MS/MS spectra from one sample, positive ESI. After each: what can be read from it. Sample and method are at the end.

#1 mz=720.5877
strong:
184.074 [C5H15NO4P+],720.595 [precursor]
medium:
185.078,718.577
weak:
124.998,156.141,186.073,239.234,313.131,411.806,421.775,553.699,578.525,698.292
-> Level 3: PC O-32:0 | C40H82NO7P | [M+H]+. Observed at 6.5 min.

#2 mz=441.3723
strong:
163.150,203.180 [C15H23+],221.190 [C15H25O+],247.205 [C17H27O+],423.361 [C30H47O+ (H2O lost)],441.373 [precursor]
medium:
107.086 [C8H11+],121.102 [C9H13+],123.119,135.117 [C10H15+],139.109,149.131,159.117 [C12H15+],175.152,177.164 [C13H21+],189.162,191.181,195.173 [C13H23O+],207.175 [C14H23O+],215.180 [C16H23+],217.197,219.175 [C15H23O+],233.192,269.224,271.242 [C20H31+],411.366 [C29H47O+ (CH2O lost)],424.371,425.371
-> Composition C30H49O2+; not identified further. Class: Prenol lipids. (p = 1.00). Observed at 6.5 min.

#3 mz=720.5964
strong:
184.073 [C5H15NO4P+],720.591 [precursor]
medium:
185.073,718.577
weak:
86.097,124.998,197.984,577.520,717.553
-> [M+H]+ of PC O-32:0, C40H82NO7P. (p = 0.91). Observed at 6.6 min.

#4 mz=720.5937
strong:
184.074 [C5H15NO4P+],720.592 [precursor]
medium:
718.582
weak:
86.098,125.000,185.077,186.077,504.350,521.879,718.655
-> Lipid: PC O-32:0 (C40H82NO7P, [M+H]+). Observed at 6.6 min.

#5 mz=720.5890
strong:
184.073 [C5H15NO4P+],720.593 [precursor]
medium:
185.077,718.573
weak:
86.100,125.002,172.118,264.991,269.063,504.347,514.610,577.522,578.529,717.972
-> Lipid: PC O-32:0 (C40H82NO7P, [M+H]+). Observed at 6.6 min.

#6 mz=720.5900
strong:
184.074 [C5H15NO4P+]
medium:
124.999 [C2H6O4P+],185.078,718.577,720.590 [precursor]
weak:
541.344,577.501,580.931
-> ether phosphatidylcholine; PC O-32:0; C40H82NO7P; [M+H]+. Only the total of carbons and double bonds is known. Observed at 6.6 min.

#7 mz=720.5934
strong:
184.074 [C5H15NO4P+]
medium:
718.575,720.588 [precursor]
weak:
86.097,125.002,185.071,339.217,577.516
-> ether phosphatidylcholine; PC O-32:0; C40H82NO7P; [M+H]+. Observed at 6.7 min.

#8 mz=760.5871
strong:
184.073 [C5H15NO4P+],760.589 [precursor]
medium:
185.076
weak:
125.001,186.079
-> Ion C42H83NO8P+, likely [M+H]+ of C42H82NO8P; structure open. Class: Glycerophospholipids. (p = 0.98). Observed at 6.7 min.

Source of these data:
Organism or sample type: Homo sapiens
Mass spectrometer: impact
Study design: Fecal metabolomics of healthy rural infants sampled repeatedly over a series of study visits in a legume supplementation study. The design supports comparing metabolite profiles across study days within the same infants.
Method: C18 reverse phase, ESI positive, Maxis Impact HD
Material: feces
Extract: ethanol-water (9:1)
Clinical group: healthy
Time: day 12
Title: Malawi Legume Study
